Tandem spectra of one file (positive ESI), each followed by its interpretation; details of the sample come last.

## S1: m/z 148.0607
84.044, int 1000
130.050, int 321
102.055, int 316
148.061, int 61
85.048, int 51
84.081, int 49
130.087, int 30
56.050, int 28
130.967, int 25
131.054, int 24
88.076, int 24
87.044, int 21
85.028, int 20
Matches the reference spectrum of glutamic acid. Formula C5H9NO4, ion [M+H]+, structure NC(CCC(=O)O)C(=O)O. Belongs to Organic acids and derivatives > Carboxylic acids and derivatives. RT 0.6 min.
Assigned peaks: 148.061: precursor; 130.050: C5H8NO3+ (loss of H2O); 102.055: C4H8NO2+ (loss of CH2O2); 85.028: C4H5O2+ (loss of CH5NO2); 84.044: C4H6NO+ (loss of CH2O2 + H2O); 56.050: C3H6N+ (loss of C2H4O4)

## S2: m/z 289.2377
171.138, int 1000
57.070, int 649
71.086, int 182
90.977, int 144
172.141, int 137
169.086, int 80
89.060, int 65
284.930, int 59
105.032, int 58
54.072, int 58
Likely formula C16H32O4 ([M+H]+, ion C16H33O4+). Likely class: Fatty Acyls. (p = 0.95). RT 7.0 min.
Possible structures for C16H32O4 [M+H]+ (probability): 51% 2-(2-butoxyethoxy)ethyl 2-ethylhexanoate, CCCCOCCOCCOC(=O)C(CC)CCCC; 49% none of these
Assigned peaks: 171.138: C10H19O2+; 71.086: C5H11+; 57.070: C4H9+

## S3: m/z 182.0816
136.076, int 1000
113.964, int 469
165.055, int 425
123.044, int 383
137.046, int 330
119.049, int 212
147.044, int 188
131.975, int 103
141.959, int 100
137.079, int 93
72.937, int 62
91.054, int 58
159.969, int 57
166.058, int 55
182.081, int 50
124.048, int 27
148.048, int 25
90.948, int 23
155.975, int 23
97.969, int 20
Tyrosine, NC(Cc1ccc(O)cc1)C(=O)O; C9H11NO3, [M+H]+. No standard was run. Likely class: Carboxylic acids and derivatives. (p = 0.94). RT 0.7 min.
Possible structures for C9H11NO3 [M+H]+ (probability): 94% Tyrosine, NC(Cc1ccc(O)cc1)C(=O)O; 6% none of these
Assigned peaks: 182.081: precursor; 165.055: C9H9O3+ (loss of NH3); 147.044: C9H7O2+ (loss of H2O + NH3); 136.076: C8H10NO+ tyrosine immonium; 123.044: C7H7O2+ (loss of C2H5NO); 119.049: C8H7O+ (loss of CH5NO2); 91.054: C7H7+ benzyl/tropylium

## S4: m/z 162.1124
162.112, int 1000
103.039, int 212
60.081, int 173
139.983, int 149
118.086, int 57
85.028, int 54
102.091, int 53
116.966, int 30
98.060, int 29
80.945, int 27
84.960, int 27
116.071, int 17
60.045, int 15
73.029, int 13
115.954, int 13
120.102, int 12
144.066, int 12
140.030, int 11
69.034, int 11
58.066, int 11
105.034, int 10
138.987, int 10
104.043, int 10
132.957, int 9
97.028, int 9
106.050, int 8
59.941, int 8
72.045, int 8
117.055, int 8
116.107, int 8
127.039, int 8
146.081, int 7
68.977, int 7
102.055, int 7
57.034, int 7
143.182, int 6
The ion is C7H16NO3+. (p = 1.00). RT 0.6 min.
Assigned peaks: 162.112: precursor; 120.102: C5H14NO2+ (loss of C2H2O); 118.086: C5H12NO2+ (loss of C2H4O); 116.071: C5H10NO2+ (loss of C2H6O); 103.039: C4H7O3+ (loss of C3H9N); 102.091: C5H12NO+ (loss of C2H4O2); 98.060: C5H8NO+ (loss of C2H8O2); 85.028: C4H5O2+ (loss of C3H11NO); 73.029: C3H5O2+ (loss of C4H11NO); 69.034: C4H5O+ (loss of C3H11NO2); 60.081: C3H10N+; 60.045: C2H6NO+; 58.066: C3H8N+

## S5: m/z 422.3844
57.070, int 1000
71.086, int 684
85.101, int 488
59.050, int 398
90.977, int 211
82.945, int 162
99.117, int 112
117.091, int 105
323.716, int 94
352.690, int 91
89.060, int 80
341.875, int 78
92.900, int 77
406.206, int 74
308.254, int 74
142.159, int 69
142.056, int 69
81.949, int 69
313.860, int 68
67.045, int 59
Likely formula C23H48O5 ([M+NH4]+, ion C23H52NO5+). Likely class: Organooxygen compounds. (p = 0.94). RT 7.9 min.
Possible structures for C23H48O5 [M+NH4]+ (probability): 14% CCCCCCCCCCCCOCC(C)OCC(C)OCC(C)OCCO (in silico); 3% CCCCCCCCCCCCOCC(C)OCC(C)OCCOCC(C)O (in silico); 83% none of these
Assigned peaks: 117.091: C6H13O2+; 99.117: C7H15+; 85.101: C6H13+; 71.086: C5H11+; 59.050: C3H7O+; 57.070: C4H9+

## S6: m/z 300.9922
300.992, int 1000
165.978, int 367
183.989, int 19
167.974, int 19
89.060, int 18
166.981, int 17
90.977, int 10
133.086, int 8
Likely formula C14H8N2S3 ([M+H]+, ion C14H9N2S3+). (p = 0.95). RT 6.8 min.
Possible structures for C14H8N2S3 [M+H]+ (probability): 23% 2-(1,3-benzothiazol-2-ylsulfanyl)-1,3-benzothiazole, c1ccc2sc(Sc3nc4ccccc4s3)nc2c1; 8% 1-isothiocyanato-4-(4-isothiocyanatophenyl)sulfanylbenzene, S=C=Nc1ccc(Sc2ccc(N=C=S)cc2)cc1; 69% none of these
Assigned peaks: 300.992: precursor; 165.978: C7H4NS2+

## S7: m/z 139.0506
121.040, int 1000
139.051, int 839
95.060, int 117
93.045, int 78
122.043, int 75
Putatively Urocanic acid (C6H6N2O2, [M+H]+): O=C(O)C=Cc1c[nH]cn1. Compound class: Organoheterocyclic compounds > Azoles. RT 0.7 min.
Assigned peaks: 139.051: precursor; 121.040: C6H5N2O+ (loss of H2O); 95.060: C5H7N2+ (loss of CO2); 93.045: C5H5N2+ (loss of CH2O2)

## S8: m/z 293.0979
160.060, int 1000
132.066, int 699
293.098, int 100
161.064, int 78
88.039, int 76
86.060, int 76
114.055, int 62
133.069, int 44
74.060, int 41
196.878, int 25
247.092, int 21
[M+H]+, C10H16N2O8, OC(=O)CN(CCN(CC(=O)O)CC(=O)O)CC(=O)O, EDTA [level 2]. (Organic acids and derivatives > Carboxylic acids and derivatives). RT 0.7 min.
Assigned peaks: 293.098: precursor; 247.092: C9H15N2O6+ (loss of CH2O2); 160.060: C6H10NO4+ (piece *CCN(CC(=O)O)CC(=O)O); 132.066: C5H10NO3+; 114.055: C5H8NO2+; 88.039: C3H6NO2+; 86.060: C4H8NO+; 74.060: C3H8NO+

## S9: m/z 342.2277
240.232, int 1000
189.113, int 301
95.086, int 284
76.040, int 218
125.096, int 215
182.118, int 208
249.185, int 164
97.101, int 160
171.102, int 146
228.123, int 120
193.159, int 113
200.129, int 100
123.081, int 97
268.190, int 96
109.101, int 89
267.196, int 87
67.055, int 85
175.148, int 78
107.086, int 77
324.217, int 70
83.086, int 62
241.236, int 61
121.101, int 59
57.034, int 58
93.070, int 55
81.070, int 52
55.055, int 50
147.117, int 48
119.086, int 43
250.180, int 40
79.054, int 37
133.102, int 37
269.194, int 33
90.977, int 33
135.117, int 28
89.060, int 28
Formula C18H31NO5 ([M+H]+), rings plus double bonds: 4. No structure assigned. RT 5.1 min.
Assigned peaks: 324.217: C18H30NO4+ (loss of H2O); 268.190: C15H26NO3+ (loss of C3H6O2); 267.196: C16H27O3+ (loss of C2H5NO2); 249.185: C16H25O2+ (loss of C2H7NO3); 240.232: C15H30NO+; 228.123: C11H18NO4+; 200.129: C10H18NO3+; 193.159: C13H21O+; 189.113: C9H17O4+; 182.118: C10H16NO2+; 175.148: C13H19+; 171.102: C9H15O3+; 147.117: C11H15+; 125.096: C8H13O+; 123.081: C8H11O+; 121.101: C9H13+; 119.086: C9H11+; 109.101: C8H13+; 107.086: C8H11+; 97.101: C7H13+; 95.086: C7H11+; 93.070: C7H9+; 83.086: C6H11+; 81.070: C6H9+; 76.040: C2H6NO2+; 67.055: C5H7+; 57.034: C3H5O+; 55.055: C4H7+

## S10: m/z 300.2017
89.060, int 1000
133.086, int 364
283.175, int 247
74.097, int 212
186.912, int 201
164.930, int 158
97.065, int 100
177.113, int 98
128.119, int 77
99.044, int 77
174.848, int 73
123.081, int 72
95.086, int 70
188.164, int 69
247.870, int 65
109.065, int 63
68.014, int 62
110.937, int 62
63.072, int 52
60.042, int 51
The ion is C12H30NO7+. Likely class: Organooxygen compounds. (p = 0.99). RT 5.1 min.
Assigned peaks: 283.175: C12H27O7+ (loss of NH3); 188.164: C10H22NO2+; 133.086: C6H13O3+; 123.081: C8H11O+; 109.065: C7H9O+; 99.044: C5H7O2+; 97.065: C6H9O+; 95.086: C7H11+; 89.060: C4H9O2+

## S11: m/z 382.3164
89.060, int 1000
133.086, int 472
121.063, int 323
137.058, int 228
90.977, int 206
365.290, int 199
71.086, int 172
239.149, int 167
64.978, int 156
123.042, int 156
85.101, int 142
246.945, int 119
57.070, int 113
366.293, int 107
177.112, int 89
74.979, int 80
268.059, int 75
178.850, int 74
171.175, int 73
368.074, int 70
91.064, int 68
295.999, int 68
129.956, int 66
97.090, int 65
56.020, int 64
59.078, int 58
Likely formula C19H40O6 ([M+NH4]+, ion C19H44NO6+). Likely class: Organooxygen compounds. (p = 0.96). RT 6.0 min.
Possible structures for C19H40O6 [M+NH4]+ (probability): 41% 3,6,9,12,15-Pentaoxatetracosan-1-ol, CCCCCCCCCOCCOCCOCCOCCOCCO; 12% CCC(C)CCCCCOCCOCCOCCOCCOCCO; 6% CC(C)CCCCCCOCCOCCOCCOCCOCCO; 4% CCCC(C)CCCCOCCOCCOCCOCCOCCO; 3% CCCCCC(C)CCOCCOCCOCCOCCOCCO; 34% none of these
Assigned peaks: 365.290: C19H41O6+ (loss of NH3); 239.149: C10H23O6+; 177.112: C8H17O4+; 171.175: C11H23O+; 133.086: C6H13O3+; 89.060: C4H9O2+; 85.101: C6H13+; 71.086: C5H11+; 57.070: C4H9+

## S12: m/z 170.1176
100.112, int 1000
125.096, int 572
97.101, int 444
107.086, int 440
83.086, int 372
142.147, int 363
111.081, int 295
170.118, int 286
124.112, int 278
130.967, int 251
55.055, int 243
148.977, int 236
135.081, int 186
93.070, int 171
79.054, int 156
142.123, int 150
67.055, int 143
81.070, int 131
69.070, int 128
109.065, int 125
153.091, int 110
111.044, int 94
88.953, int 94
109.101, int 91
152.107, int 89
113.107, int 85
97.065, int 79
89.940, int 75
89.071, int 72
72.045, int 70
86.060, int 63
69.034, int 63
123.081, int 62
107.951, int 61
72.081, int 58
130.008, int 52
The ion is C9H16NO2+. (p = 1.00). RT 3.4 min.
Assigned peaks: 170.118: precursor; 153.091: C9H13O2+ (loss of NH3); 152.107: C9H14NO+ (loss of H2O); 142.123: C8H16NO+ (loss of CO); 135.081: C9H11O+ (loss of H2O + NH3); 125.096: C8H13O+ (loss of CH3NO); 124.112: C8H14N+ (loss of CH2O2); 123.081: C8H11O+ (loss of CH5NO); 111.081: C7H11O+ (loss of C2H5NO); 111.044: C6H7O2+ (loss of C3H9N); 109.101: C8H13+ (loss of CH3NO2); 109.065: C7H9O+ (loss of C2H7NO); 107.086: C8H11+ (loss of CH5NO2); 100.112: C6H14N+ (loss of C3H2O2); 97.101: C7H13+ (loss of C2H3NO2); 97.065: C6H9O+ (loss of C3H7NO); 93.070: C7H9+ (loss of C2H7NO2); 86.060: C4H8NO+ (loss of C5H8O); 83.086: C6H11+ (loss of C3H5NO2); 81.070: C6H9+ (loss of C3H7NO2); 79.054: C6H7+ (loss of C3H9NO2); 72.081: C4H10N+ (loss of C5H6O2); 72.045: C3H6NO+ (loss of C6H10O); 69.070: C5H9+; 69.034: C4H5O+; 67.055: C5H7+; 55.055: C4H7+

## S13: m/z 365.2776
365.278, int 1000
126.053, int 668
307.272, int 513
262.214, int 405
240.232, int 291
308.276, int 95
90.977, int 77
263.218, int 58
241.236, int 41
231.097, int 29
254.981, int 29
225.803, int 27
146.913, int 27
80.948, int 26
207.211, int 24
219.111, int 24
Lauramidopropyl betaine, CCCCCCCCCCCC(=O)NCCC[N+](C)(C)CC(=O)[O-] or a close isomer (C19H38N2O3, [M+Na]+). Likely class: Carboxylic acids and derivatives. (p = 0.92). RT 5.1 min.
Possible structures for C19H38N2O3 [M+Na]+ (probability): 92% Lauramidopropyl betaine, CCCCCCCCCCCC(=O)NCCC[N+](C)(C)CC(=O)[O-]; 8% none of these
Assigned peaks: 365.278: precursor; 307.272: C17H36N2NaO+ (loss of C2H2O2); 262.214: C15H29NNaO+; 240.232: C15H30NO+; 126.053: C4H9NNaO2+

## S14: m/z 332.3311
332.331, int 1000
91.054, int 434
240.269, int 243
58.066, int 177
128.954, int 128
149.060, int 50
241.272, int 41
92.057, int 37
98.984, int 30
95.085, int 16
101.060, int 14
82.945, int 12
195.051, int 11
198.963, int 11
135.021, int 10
Benzyl-dimethyl-tetradecylammonium, CCCCCCCCCCCCCC[N+](C)(C)Cc1ccccc1 or a close isomer (C23H42N, [M]+). Likely class: Benzene and substituted derivatives. (p = 0.94). RT 6.2 min.
Possible structures for C23H42N [M]+ (probability): 94% Benzyl-dimethyl-tetradecylammonium, CCCCCCCCCCCCCC[N+](C)(C)Cc1ccccc1; 6% none of these
Assigned peaks: 332.331: precursor; 240.269: C16H34N+ (loss of C7H8); 91.054: C7H7+; 58.066: C3H8N+

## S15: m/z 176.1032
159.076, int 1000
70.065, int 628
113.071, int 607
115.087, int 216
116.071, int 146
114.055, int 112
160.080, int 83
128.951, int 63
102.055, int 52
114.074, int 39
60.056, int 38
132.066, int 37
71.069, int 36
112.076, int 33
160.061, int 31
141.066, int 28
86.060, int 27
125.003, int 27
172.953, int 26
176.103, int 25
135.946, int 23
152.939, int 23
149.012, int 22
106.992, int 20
C6H13N3O3, seen as [M+H]+. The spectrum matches Citrulline, NC(=O)NCCCC(N)C(=O)O (MSI level 2). Compound class: Organic acids and derivatives / Carboxylic acids and derivatives. RT 0.7 min.
Assigned peaks: 176.103: precursor; 159.076: C6H11N2O3+ (loss of NH3); 141.066: C6H9N2O2+ (loss of H2O + NH3); 116.071: C5H10NO2+ (piece *CCCC(N)C(=O)O); 115.087: C5H11N2O+ (loss of CH3NO2); 114.055: C5H8NO2+ (loss of CH6N2O); 113.071: C5H9N2O+ (loss of CH5NO2); 86.060: C4H8NO+ (loss of C2H6N2O2); 70.065: C4H8N+

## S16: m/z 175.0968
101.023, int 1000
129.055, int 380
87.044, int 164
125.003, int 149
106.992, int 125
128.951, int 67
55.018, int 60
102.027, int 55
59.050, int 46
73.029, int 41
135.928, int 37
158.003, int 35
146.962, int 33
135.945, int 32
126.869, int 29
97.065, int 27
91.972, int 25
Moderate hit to Diethyl succinate, CCOC(=O)CCC(=O)OCC; C8H14O4 as [M+H]+. The formula is firmer than the structure. Belongs to Lipids and lipid-like molecules > Fatty Acyls. RT 4.5 min.
Assigned peaks: 129.055: C6H9O3+ (loss of C2H6O); 101.023: C4H5O3+ (loss of C4H10O); 73.029: C3H5O2+; 59.050: C3H7O+; 55.018: C3H3O+

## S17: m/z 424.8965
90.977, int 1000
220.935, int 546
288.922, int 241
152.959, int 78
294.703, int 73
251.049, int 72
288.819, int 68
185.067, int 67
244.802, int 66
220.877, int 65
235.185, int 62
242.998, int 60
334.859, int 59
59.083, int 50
Unassigned. RT 4.4 min.

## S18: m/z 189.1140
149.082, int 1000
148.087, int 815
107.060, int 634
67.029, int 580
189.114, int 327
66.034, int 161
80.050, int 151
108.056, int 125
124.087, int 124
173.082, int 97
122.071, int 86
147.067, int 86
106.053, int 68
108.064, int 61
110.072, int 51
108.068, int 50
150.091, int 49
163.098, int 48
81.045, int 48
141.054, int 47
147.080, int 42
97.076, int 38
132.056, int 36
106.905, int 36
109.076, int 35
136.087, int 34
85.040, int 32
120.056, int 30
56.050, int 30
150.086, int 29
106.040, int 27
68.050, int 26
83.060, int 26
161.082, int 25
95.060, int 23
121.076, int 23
The ion is C10H13N4+. (p = 0.97). RT 7.9 min.
Assigned peaks: 189.114: precursor; 173.082: C9H9N4+ (loss of CH4); 163.098: C8H11N4+ (loss of C2H2); 149.082: C7H9N4+ (loss of C3H4); 148.087: C8H10N3+ (loss of C2H3N); 147.067: C7H7N4+ (loss of C3H6); 124.087: C6H10N3+ (loss of C4H3N); 122.071: C6H8N3+ (loss of C4H5N); 110.072: C5H8N3+ (loss of C5H5N); 108.056: C5H6N3+ (loss of C5H7N); 107.060: C6H7N2+ (loss of C4H6N2); 81.045: C4H5N2+; 80.050: C5H6N+; 67.029: C3H3N2+; 66.034: C4H4N+

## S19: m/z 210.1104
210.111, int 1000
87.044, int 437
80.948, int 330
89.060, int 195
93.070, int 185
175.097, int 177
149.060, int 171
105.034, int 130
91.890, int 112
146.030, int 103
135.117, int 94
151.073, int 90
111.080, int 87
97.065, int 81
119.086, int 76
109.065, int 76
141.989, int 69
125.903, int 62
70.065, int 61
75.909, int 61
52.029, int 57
The ion is C9H17NNaO3+. This ion alone may not settle the call. (p = 0.91). RT 3.4 min.
Assigned peaks: 210.111: precursor; 151.073: C7H12NaO2+ (loss of C2H5NO); 119.086: C9H11+ (loss of H6NNaO3); 111.080: C7H11O+ (loss of C2H6NNaO2); 109.065: C7H9O+; 105.034: C7H5O+; 97.065: C6H9O+; 93.070: C7H9+; 89.060: C4H9O2+; 87.044: C4H7O2+; 70.065: C4H8N+

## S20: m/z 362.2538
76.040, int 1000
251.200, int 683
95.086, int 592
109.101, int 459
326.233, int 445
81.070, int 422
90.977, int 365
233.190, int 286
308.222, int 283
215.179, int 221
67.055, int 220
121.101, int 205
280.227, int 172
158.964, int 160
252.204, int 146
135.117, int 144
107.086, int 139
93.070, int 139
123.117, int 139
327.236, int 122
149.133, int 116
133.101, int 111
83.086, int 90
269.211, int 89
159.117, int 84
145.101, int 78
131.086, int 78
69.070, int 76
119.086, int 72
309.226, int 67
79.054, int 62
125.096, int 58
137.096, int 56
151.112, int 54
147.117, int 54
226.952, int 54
Likely formula C18H35NO6 ([M+H]+, ion C18H36NO6+). Likely class: Carboxylic acids and derivatives. (p = 0.98). RT 3.9 min.
Possible structures for C18H35NO6 [M+H]+ (probability): 16% O=C(O)CNC(=O)CCCCCCCC(O)C(O)CCCCCCO (in silico); 84% none of these
Assigned peaks: 326.233: C18H32NO4+ (loss of 2 H2O); 308.222: C18H30NO3+ (loss of 3 H2O); 280.227: C17H30NO2+ (loss of CH6O4); 269.211: C16H29O3+ (loss of C2H7NO3); 251.200: C16H27O2+; 233.190: C16H25O+; 215.179: C16H23+; 159.117: C12H15+; 151.112: C10H15O+; 149.133: C11H17+; 147.117: C11H15+; 145.101: C11H13+; 137.096: C9H13O+; 135.117: C10H15+; 133.101: C10H13+; 131.086: C10H11+; 125.096: C8H13O+; 123.117: C9H15+; 121.101: C9H13+; 119.086: C9H11+; 109.101: C8H13+; 107.086: C8H11+; 95.086: C7H11+; 93.070: C7H9+; 83.086: C6H11+; 81.070: C6H9+; 79.054: C6H7+; 76.040: C2H6NO2+; 69.070: C5H9+; 67.055: C5H7+

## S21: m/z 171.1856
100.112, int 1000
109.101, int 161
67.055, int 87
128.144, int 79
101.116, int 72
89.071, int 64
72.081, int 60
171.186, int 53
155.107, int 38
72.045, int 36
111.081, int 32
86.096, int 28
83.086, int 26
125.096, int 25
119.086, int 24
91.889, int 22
Likely formula C10H22N2 ([M+H]+, ion C10H23N2+). (p = 0.90). RT 6.4 min.
Assigned peaks: 171.186: precursor; 128.144: C8H18N+ (loss of C2H5N); 100.112: C6H14N+ (loss of C4H9N); 72.081: C4H10N+ (loss of C6H13N); 67.055: C5H7+

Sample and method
MS platform: Q Exactive
Study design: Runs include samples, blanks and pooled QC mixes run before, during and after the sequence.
Data set: Laboratory UC Berkeley Metabolomics
